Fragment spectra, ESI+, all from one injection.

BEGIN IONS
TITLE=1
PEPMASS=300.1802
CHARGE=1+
155.107 100 C9H15O2+
283.153 32
113.096 28 C7H13O+
265.143 17 C15H21O4+ (H2O + NH3 lost)
97.065 13 C6H9O+
223.133 12 C13H19O3+ (C2H7NO2 lost)
95.086 8 C7H11+
225.112 8 C12H17O4+ (C3H9NO lost)
181.086 8 C10H13O3+
205.122 4 C13H17O2+ (C2H9NO3 lost)
247.132 4
107.086 3
181.122 3
137.096 3
207.101 3
113.060 3
111.081 3
89.060 2
123.081 2
219.139 2
179.107 2
165.090 2
177.127 2
END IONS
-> Ion C15H26NO5+, likely [M+NH4]+ of C15H22O5; structure open. (p = 0.99). It comes off at 6.4 min.

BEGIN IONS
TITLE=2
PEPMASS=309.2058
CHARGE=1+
111.081 100 C7H11O+
155.107 86 C9H15O2+
309.206 58 C18H29O4+ precursor
291.196 47 C18H27O3+ (H2O lost)
137.096 38 C9H13O+
113.096 31 C7H13O+
95.086 28 C7H11+
97.065 27 C6H9O+
93.070 17 C7H9+
135.117 16 C10H15+
139.075 14 C8H11O2+
133.101 13 C10H13+
273.185 13 C18H25O2+ (2 H2O lost)
291.159 12
215.143 12 C15H19O+ (C3H10O3 lost)
197.133 12 C15H17+
107.086 11 C8H11+
119.086 10 C9H11+
149.096 10 C10H13O+
109.102 10 C8H13+
85.065 9 C5H9O+
173.133 9 C13H17+
147.117 9 C11H15+
121.101 9 C9H13+
145.101 9 C11H13+
157.086 8 C8H13O3+
175.112 8 C12H15O+
217.122 8
END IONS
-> The ion is C18H29O4+. (p = 0.99). It comes off at 6.5 min.

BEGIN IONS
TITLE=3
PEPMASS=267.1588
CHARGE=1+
111.044 100 C6H7O2+
209.117 90 C12H17O3+ (C3H6O lost)
249.148 86 C15H21O3+ (H2O lost)
267.160 71 C15H23O4+ precursor
109.101 61 C8H13+
191.107 59 C12H15O2+ (C3H8O2 lost)
189.127 57 C13H17O+ (C2H6O3 lost)
173.096 52 C12H13O+ (C3H10O3 lost)
151.075 49 C9H11O2+
93.070 44 C7H9+
121.101 43 C9H13+
207.138 42 C13H19O2+ (C2H4O2 lost)
145.101 41 C11H13+
193.086 36 C11H13O3+ (C4H10O lost)
231.138 35 C15H19O2+ (2 H2O lost)
119.086 35 C9H11+
95.086 31 C7H11+
107.086 30 C8H11+
163.112 29 C11H15O+
161.132 29 C12H17+
109.065 29 C7H9O+
147.117 26 C11H15+
133.101 25 C10H13+
105.070 25 C8H9+
181.122 24 C11H17O2+ (C4H6O2 lost)
213.127 24 C15H17O+ (3 H2O lost)
99.081 22 C6H11O+
135.117 21 C10H15+
END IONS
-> Ion C15H23O4+, likely [M+H]+ of C15H22O4; structure open. (p = 0.80). It comes off at 6.5 min.

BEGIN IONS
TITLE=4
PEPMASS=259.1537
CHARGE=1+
125.096 100 C8H13O+
97.102 74 C7H13+
259.154 37 C13H23O5+ precursor
107.086 36 C8H11+
203.128 34 C10H19O4+ (C3H4O lost)
189.112 33 C9H17O4+ (C4H6O lost)
135.080 22 C9H11O+
83.086 17 C6H11+
153.091 17 C9H13O2+
171.102 16 C9H15O3+ (C4H8O2 lost)
79.055 15 C6H7+
81.070 13 C6H9+
93.070 13 C7H9+
109.101 9 C8H13+
157.101 8 C12H13+
185.133 7
171.117 6
213.128 6
223.134 6 C13H19O3+ (2 H2O lost)
95.086 6 C7H11+
105.070 6 C8H9+
145.101 6 C11H13+
111.081 6 C7H11O+
185.117 5 C10H17O3+ (C3H6O2 lost)
143.086 5 C11H11+
157.122 5 C9H17O2+
91.055 5 C7H7+
199.112 4
END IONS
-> The ion is C13H23O5+. (p = 1.00). It comes off at 6.3 min.

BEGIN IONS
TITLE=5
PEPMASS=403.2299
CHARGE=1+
403.229 100 C18H36NaO8+ precursor
331.209 65 C15H32NaO6+ (C3H4O2 lost)
149.023 8 C8H5O3+
207.065 4
265.107 3
140.143 2
359.184 2
255.083 2
385.164 2
197.042 2
305.099 1
109.065 1
END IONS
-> Ion C18H36NaO8+, likely [M+Na]+ of C18H36O8; structure open. Likely class: Carboxylic acids and derivatives. (p = 0.92). It comes off at 6.3 min.
Possible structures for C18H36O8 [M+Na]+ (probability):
CCC(C)COCCOCCOCCOCCOCCOCCC(=O)O, p=0.27
CCCCCOCCOCCOCCOCCOCCOCCC(=O)O, p=0.22
CC(O)COC(C)COC(C)COC(C)COC(C)COCCC(=O)O, p=0.05
something else, p=0.46

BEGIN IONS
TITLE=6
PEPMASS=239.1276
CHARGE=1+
125.096 100 C8H13O+
137.096 95 C9H13O+
85.029 89 C4H5O2+
221.117 84 C13H17O3+ (H2O lost)
179.107 68 C11H15O2+ (C2H4O2 lost)
239.126 60 C13H19O4+ precursor
107.086 53 C8H11+
161.096 51 C11H13O+ (C2H6O3 lost)
95.086 46 C7H11+
139.075 43 C8H11O2+
97.065 39 C6H9O+
163.075 35 C10H11O2+ (C3H8O2 lost)
203.106 35 C13H15O2+ (2 H2O lost)
197.117 31 C11H17O3+ (C2H2O lost)
193.122 30 C12H17O2+ (CH2O2 lost)
153.091 29 C9H13O2+ (C4H6O2 lost)
121.065 28 C8H9O+
89.060 28 C4H9O2+
109.101 26 C8H13+
109.065 26 C7H9O+
133.101 22 C10H13+
175.112 21 C12H15O+ (CH2O2 + H2O lost)
181.086 21 C10H13O3+ (C3H6O lost)
93.070 20 C7H9+
151.112 20 C10H15O+ (C3H4O3 lost)
113.096 20 C7H13O+
135.080 20 C9H11O+
83.050 19 C5H7O+
END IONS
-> Ion C13H19O4+, likely [M+H]+ of C13H18O4; structure open. (p = 0.96). It comes off at 6.3 min.

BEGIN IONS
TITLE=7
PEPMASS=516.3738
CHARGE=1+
133.086 100 C6H13O3+
115.076 77 C6H11O2+
173.117 63 C9H17O3+
191.128 60 C9H19O4+
75.045 59 C3H7O2+
117.091 49 C6H13O2+
113.060 39 C6H9O2+
97.065 30 C6H9O+
99.081 28 C6H11O+
249.169 25 C12H25O5+
499.348 21 C24H51O10+ (NH3 lost)
101.060 20 C5H9O2+
89.060 16 C4H9O2+
307.211 15
175.132 13
149.023 9 C8H5O3+
103.076 7 C5H11O2+
91.040 7 C3H7O3+
87.045 6 C4H7O2+
231.160 6 C12H23O4+
173.081 6 C8H13O4+
95.050 6 C6H7O+
131.070 5 C6H11O3+
365.253 5
123.081 5 C8H11O+
103.040 5 C4H7O3+
101.097 4 C6H13O+
81.070 4 C6H9+
END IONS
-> Ion C24H54NO10+, likely [M+NH4]+ of C24H50O10; structure open. (p = 0.95). It comes off at 6.4 min.

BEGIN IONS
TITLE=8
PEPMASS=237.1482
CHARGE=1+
237.148 100 C14H21O3+ precursor
159.117 29 C12H15+ (C2H6O3 lost)
219.138 14 C14H19O2+ (H2O lost)
181.086 13 C10H13O3+ (C4H8 lost)
177.127 11 C12H17O+ (C2H4O2 lost)
163.075 10 C10H11O2+ (C4H10O lost)
135.080 6 C9H11O+
137.060 6 C8H9O2+
121.065 6 C8H9O+
93.070 6 C7H9+
109.065 6 C7H9O+
131.086 5 C10H11+
119.086 5 C9H11+
95.050 4 C6H7O+
173.132 4 C13H17+ (CH2O2 + H2O lost)
107.086 4 C8H11+
133.101 4 C10H13+
135.117 4 C10H15+
139.075 4 C8H11O2+ (C6H10O lost)
99.044 4 C5H7O2+
201.127 4 C14H17O+ (2 H2O lost)
121.101 4 C9H13+
149.096 4 C10H13O+ (C4H8O2 lost)
81.070 4 C6H9+
161.096 3 C11H13O+ (C3H8O2 lost)
177.091 3 C11H13O2+ (C3H8O lost)
191.107 3 C12H15O2+ (C2H6O lost)
191.143 3 C13H19O+ (CH2O2 lost)
END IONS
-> Ion C14H21O3+, likely [M+H]+ of C14H20O3; structure open. (p = 0.90). It comes off at 6.3 min.

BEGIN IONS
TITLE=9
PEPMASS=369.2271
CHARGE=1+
143.070 100 C7H11O3+
209.153 78 C13H21O2+
97.065 57 C6H9O+
125.060 55 C7H9O2+
135.117 34 C10H15+
155.106 30 C9H15O2+
81.070 28 C6H9+
191.143 28 C13H19O+
137.096 24 C9H13O+
351.218 21 C20H31O5+ (H2O lost)
119.086 19 C9H11+
173.132 19 C13H17+
107.086 18 C8H11+
133.101 18 C10H13+
95.086 15 C7H11+
83.050 15 C5H7O+
227.164 14 C13H23O3+
334.171 13
151.112 13 C10H15O+
109.065 12 C7H9O+
121.101 11 C9H13+
109.101 11 C8H13+
79.055 10 C6H7+
93.070 9 C7H9+
369.226 9 C20H33O6+ precursor
149.132 9 C11H17+
123.081 9 C8H11O+
149.096 9 C10H13O+
END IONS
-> The ion is C20H33O6+. (p = 1.00). It comes off at 6.6 min.

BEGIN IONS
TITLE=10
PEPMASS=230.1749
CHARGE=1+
212.164 100 C12H22NO2+ (H2O lost)
166.159 29 C11H20N+ (CH2O2 + H2O lost)
149.132 24 C11H17+ (CH7NO3 lost)
194.154 11 C12H20NO+ (2 H2O lost)
167.143 9 C11H19O+ (CH5NO2 lost)
83.086 9 C6H11+
184.170 7 C11H22NO+ (CH2O2 lost)
81.070 7 C6H9+
93.070 7 C7H9+
195.138 6 C12H19O2+ (H2O + NH3 lost)
107.086 6 C8H11+
121.101 6 C9H13+
177.127 5 C12H17O+ (2 H2O + NH3 lost)
111.081 5 C7H11O+
114.092 4
159.117 4
109.102 4
97.065 4
95.086 4
213.148 3
213.112 3
135.117 2
END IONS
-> Ion C12H24NO3+, likely [M+H]+ of C12H23NO3; structure open. Likely class: Fatty Acyls. (p = 0.98). It comes off at 6.6 min.
Possible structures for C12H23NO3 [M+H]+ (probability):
12-amino-12-oxododecanoic acid, NC(=O)CCCCCCCCCCC(=O)O (in silico), p=0.21
something else, p=0.79

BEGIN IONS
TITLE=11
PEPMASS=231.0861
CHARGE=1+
157.049 100 C7H9O4+ (C3H6O2 lost)
133.050 55 C5H9O4+ (C5H6O2 lost)
129.018 30 C5H5O4+
105.019 24 C3H5O4+
139.003 12
115.039 7 C5H7O3+
157.014 6 C6H5O5+ (C4H10O lost)
111.008 6 C5H3O3+
87.008 5 C3H3O3+
213.168 2
END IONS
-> Ion C10H15O6+, likely [M+H]+ of C10H14O6; structure open. (p = 0.77). It comes off at 6.7 min.
Possible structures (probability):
5-ethoxy-3-ethoxycarbonyl-3-hydroxy-5-oxopentanoic acid, CCOC(=O)CC(O)(CC(=O)O)C(=O)OCC as [M+H-H2O]+, p=0.07
CCOC(=O)CC(=O)CC(=O)C(=O)OCC as [M+H]+ (in silico), p=0.06
CCOC(=O)CC(O)(CC(=O)OCC)C(=O)O as [M+H-H2O]+, p=0.05
something else, p=0.82

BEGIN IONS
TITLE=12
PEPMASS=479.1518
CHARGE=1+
479.152 100 C21H28NaO11+ precursor
149.023 48 C8H5O3+
251.091 24 C13H15O5+
193.049 23 C10H9O4+
207.065 18 C11H11O4+
265.107 14 C14H17O5+
255.084 10 C10H16NaO6+
171.065 7 C8H11O4+
113.024 7 C5H5O3+
273.095 6 C10H18NaO7+
269.099 6
229.068 5 C8H14NaO6+
157.050 4 C7H9O4+
215.052 4 C7H12NaO6+
189.054 3
421.111 3 C18H22NaO10+ (C3H6O lost)
161.059 2 C10H9O2+
435.164 1
444.211 1
179.032 1
93.070 1
133.101 1
119.086 1
109.065 1
107.086 1
135.080 1
95.050 1
END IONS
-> Ion C21H28NaO11+, likely [M+Na]+ of C21H28O11; structure open. (p = 0.93). It comes off at 6.7 min.

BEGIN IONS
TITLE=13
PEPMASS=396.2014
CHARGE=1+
361.164 100 C20H25O6+ (H2O + NH3 lost)
379.176 68 C20H27O7+ (NH3 lost)
343.154 55 C20H23O5+ (2 H2O + NH3 lost)
315.159 55 C19H23O4+ (CH7NO3 lost)
215.127 54
333.170 41 C19H25O5+ (CH5NO2 lost)
297.149 28 C19H21O3+ (CH9NO4 lost)
269.154 23 C18H21O2+
325.143 23 C20H21O4+ (H9NO3 lost)
396.199 22 C20H30NO7+ precursor
140.143 21
379.136 20
301.144 19 C18H21O4+ (C2H9NO3 lost)
319.155 18 C18H23O5+ (C2H7NO2 lost)
361.126 17
355.153 17
343.191 16
303.181 16 C15H27O6+ (C5H3NO lost)
287.164 14 C18H23O3+
109.065 13 C7H9O+
119.086 13 C9H11+
107.086 13 C8H11+
135.081 12 C9H11O+
255.138 12 C17H19O2+
95.050 12 C6H7O+
273.148 12 C17H21O3+
83.050 12 C5H7O+
271.170 11 C18H23O2+
END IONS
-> The ion is C20H30NO7+. (p = 1.00). It comes off at 6.2 min.

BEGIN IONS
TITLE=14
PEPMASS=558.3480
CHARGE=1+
215.128 100 C11H19O4+
259.154 16 C13H23O5+
89.060 13 C4H9O2+
303.180 10
133.086 9 C6H13O3+
125.096 6 C8H13O+
97.102 5 C7H13+
347.206 4
523.312 4
197.117 3
99.044 2
107.086 2
END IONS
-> Ion C25H52NO12+, likely [M+NH4]+ of C25H48O12; structure open. (p = 0.99). It comes off at 6.7 min.
Possible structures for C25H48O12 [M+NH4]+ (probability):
O=C(O)CCCCCCCC(=O)OCCOCCOCCOCCOCCOCCOCCOCCO (in silico), p=0.13
O=C(CCCCCCCC(=O)OCCOCCOCCOCCO)OCCOCCOCCOCCO (in silico), p=0.09
something else, p=0.78

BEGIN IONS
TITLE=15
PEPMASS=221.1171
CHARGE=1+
161.096 100 C11H13O+ (C2H4O2 lost)
165.055 54 C9H9O3+ (C4H8 lost)
203.106 49 C13H15O2+ (H2O lost)
85.029 32 C4H5O2+
137.096 27 C9H13O+ (C4H4O2 lost)
221.116 26 C13H17O3+ precursor
163.075 16 C10H11O2+ (C3H6O lost)
83.050 13 C5H7O+
133.101 10 C10H13+ (C3H4O3 lost)
175.112 9 C12H15O+ (CH2O2 lost)
119.086 7 C9H11+
105.070 6 C8H9+
137.060 6 C8H9O2+ (C5H8O lost)
179.106 6 C11H15O2+ (C2H2O lost)
93.070 5 C7H9+
149.023 5 C8H5O3+ (C5H12 lost)
203.143 5
161.132 4
147.117 4 C11H15+ (C2H2O3 lost)
90.977 4
146.073 4
107.086 4
157.101 4
143.086 4
91.055 3
147.080 3
123.081 3
175.148 3
END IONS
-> The ion is C13H17O3+. (p = 1.00). It comes off at 6.5 min.

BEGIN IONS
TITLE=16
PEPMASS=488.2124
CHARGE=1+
173.081 100 C8H13O4+
217.107 69 C10H17O5+
155.070 61 C8H11O3+
149.023 56 C8H5O3+
453.174 23
261.133 23 C12H21O6+
111.044 20 C6H7O2+
89.060 18 C4H9O2+
184.073 11 C9H12O4+•
193.049 11 C10H9O4+
83.050 8 C5H7O+
129.055 7 C6H9O3+
101.060 7 C5H9O2+
85.065 5 C5H9O+
199.097 4 C10H15O4+
107.071 4
237.076 4
87.045 3
95.050 3
109.101 3
127.076 3
305.159 3
119.086 3
123.081 3
109.065 3
155.106 3
83.086 3
105.070 3
END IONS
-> Ion C22H34NO11+, likely [M+NH4]+ of C22H30O11; structure open. Likely class: Carboxylic acids and derivatives. (p = 0.95). It comes off at 6.5 min.

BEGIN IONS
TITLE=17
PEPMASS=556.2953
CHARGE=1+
155.070 100 C8H11O3+
217.107 94 C10H17O5+
173.081 48 C8H13O4+
433.207 46
261.133 26 C12H21O6+
111.044 23 C6H7O2+
129.055 7 C6H9O3+
477.233 7 C22H37O11+ (C2H9NO2 lost)
199.096 7 C10H15O4+
389.180 6
83.050 6 C5H7O+
89.060 3
323.169 3
127.075 3
101.060 3
END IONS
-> Ion C24H46NO13+, likely [M+NH4]+ of C24H42O13; structure open. Likely class: Carboxylic acids and derivatives. (p = 0.97). It comes off at 6.3 min.
Possible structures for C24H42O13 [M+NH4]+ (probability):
O=C(CCCCC(=O)OCCOCCOC(=O)CCCCC(=O)OCCOCCO)OCCOCCO (in silico), p=0.18
something else, p=0.82

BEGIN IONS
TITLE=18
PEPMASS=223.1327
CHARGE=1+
85.029 100 C4H5O2+
223.132 82 C13H19O3+ precursor
139.112 31 C9H15O+ (C4H4O2 lost)
205.122 27 C13H17O2+ (H2O lost)
163.112 26 C11H15O+ (C2H4O2 lost)
151.075 25 C9H11O2+ (C4H8O lost)
177.127 20 C12H17O+ (CH2O2 lost)
81.070 18 C6H9+
121.101 15 C9H13+
165.091 11 C10H13O2+ (C3H6O lost)
159.117 10 C12H15+ (CH2O2 + H2O lost)
137.060 10 C8H9O2+ (C5H10O lost)
135.117 9 C10H15+ (C3H4O3 lost)
93.070 9 C7H9+
107.086 9 C8H11+
167.070 8 C9H11O3+ (C4H8 lost)
95.086 8 C7H11+
145.101 8 C11H13+ (C2H6O3 lost)
137.096 8 C9H13O+ (C4H6O2 lost)
135.080 8 C9H11O+ (C4H8O2 lost)
121.065 8 C8H9O+
139.075 7 C8H11O2+ (C5H8O lost)
109.065 7 C7H9O+
119.086 6 C9H11+
149.096 6 C10H13O+ (C3H6O2 lost)
125.060 6 C7H9O2+ (C6H10O lost)
123.081 6 C8H11O+
109.101 6 C8H13+
END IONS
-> The ion is C13H19O3+. (p = 1.00). It comes off at 6.4 min.

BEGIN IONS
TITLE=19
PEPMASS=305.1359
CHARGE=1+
305.136 100 C15H22NaO5+ precursor
177.089 13 C9H14NaO2+
247.094 11 C12H16NaO4+ (C3H6O lost)
287.164 5
106.087 4
113.096 4 C7H13O+
155.106 3 C9H15O2+
125.096 3 C8H13O+
81.070 3 C6H9+
93.070 3 C7H9+
97.065 3 C6H9O+
83.050 3 C5H7O+
107.085 3 C8H11+
245.153 3
95.086 3 C7H11+
259.169 3
287.128 3
119.086 3 C9H11+
241.159 3
287.239 2
101.060 2 C5H9O2+
121.101 2 C9H13+
97.101 2 C7H13+
139.112 2 C9H15O+
269.153 2
109.065 2 C7H9O+
111.081 2 C7H11O+
157.101 2 C12H13+
END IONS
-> Ion C15H22NaO5+, likely [M+Na]+ of C15H22O5; structure open. (p = 0.93). It comes off at 6.4 min.

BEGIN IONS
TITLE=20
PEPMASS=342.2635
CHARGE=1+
342.265 100 C19H36NO4+ precursor
123.117 25 C9H15+
140.143 16 C9H18N+
81.070 13 C6H9+
307.155 11
325.166 8
261.149 6
84.081 5 C5H10N+
95.086 5 C7H11+
279.159 5
289.145 5
233.154 4
307.191 4
107.086 3 C8H11+
119.086 3 C9H11+
289.181 3
93.070 3 C7H9+
247.133 2
301.143 2
243.139 2
121.102 2 C9H13+
173.134 2 C13H17+
155.107 2 C9H15O2+
109.065 2 C7H9O+
133.102 2 C10H13+
145.102 2 C11H13+
109.102 2 C8H13+
229.124 2
END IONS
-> The ion is C19H36NO4+. Likely class: Fatty Acyls. (p = 1.00). It comes off at 6.4 min.

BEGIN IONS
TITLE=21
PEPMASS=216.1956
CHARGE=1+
163.148 100 C12H19+ (2 H2O + NH3 lost)
83.086 51 C6H11+
181.159 47 C12H21O+ (H2O + NH3 lost)
97.102 39 C7H13+
81.070 37 C6H9+
107.086 34 C8H11+
121.101 29 C9H13+ (C3H13NO2 lost)
95.086 24 C7H11+
198.185 21 C12H24NO+ (H2O lost)
111.081 18 C7H11O+
93.070 17 C7H9+
97.065 17 C6H9O+
125.096 17
109.102 12 C8H13+
135.117 11 C10H15+ (C2H11NO2 lost)
139.112 9 C9H15O+ (C3H11NO lost)
216.196 9 C12H26NO2+ precursor
123.117 8 C9H15+ (C3H11NO2 lost)
100.076 7 C5H10NO+
114.092 7 C6H12NO+
79.055 6 C6H7+
85.065 6 C5H9O+
86.061 5 C4H8NO+
199.169 4 C12H23O2+ (NH3 lost)
115.076 4 C6H11O2+
83.050 4
85.102 3
129.091 3
END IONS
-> The ion is C12H26NO2+. (p = 1.00). It comes off at 6.7 min.

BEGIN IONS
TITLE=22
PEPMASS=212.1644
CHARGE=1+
166.159 100 C11H20N+ (CH2O2 lost)
212.164 96 C12H22NO2+ precursor
149.132 73 C11H17+ (CH5NO2 lost)
83.086 37 C6H11+
81.070 34 C6H9+
93.070 34 C7H9+
107.086 29 C8H11+
167.143 21 C11H19O+ (CH3NO lost)
194.154 18 C12H20NO+ (H2O lost)
121.101 18 C9H13+ (C3H9NO2 lost)
95.086 17 C7H11+
159.117 15 C12H15+ (2 H2O + NH3 lost)
97.065 14 C6H9O+
184.169 13 C11H22NO+ (CO lost)
111.081 13 C7H11O+
109.101 11 C8H13+
88.953 10
79.055 9 C6H7+
100.076 9 C5H10NO+
135.117 8 C10H15+ (C2H7NO2 lost)
114.092 7 C6H12NO+ (C6H10O lost)
96.081 6 C6H10N+
97.102 6 C7H13+
177.128 6 C12H17O+ (H2O + NH3 lost)
86.061 5 C4H8NO+
91.055 5 C7H7+
123.117 5 C9H15+ (C3H7NO2 lost)
86.097 5 C5H12N+
END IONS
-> The ion is C12H22NO2+. (p = 1.00). It comes off at 6.6 min.

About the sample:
Source given for the study: environmental samples
Acquired on: Q Exactive
Preparation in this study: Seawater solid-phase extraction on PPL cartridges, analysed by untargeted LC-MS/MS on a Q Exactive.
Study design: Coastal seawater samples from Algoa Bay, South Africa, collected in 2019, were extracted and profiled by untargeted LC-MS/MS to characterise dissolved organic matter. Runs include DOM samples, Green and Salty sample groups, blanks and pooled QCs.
Extract: PPL solid-phase extraction
Material: coastal sea water DOM
Study: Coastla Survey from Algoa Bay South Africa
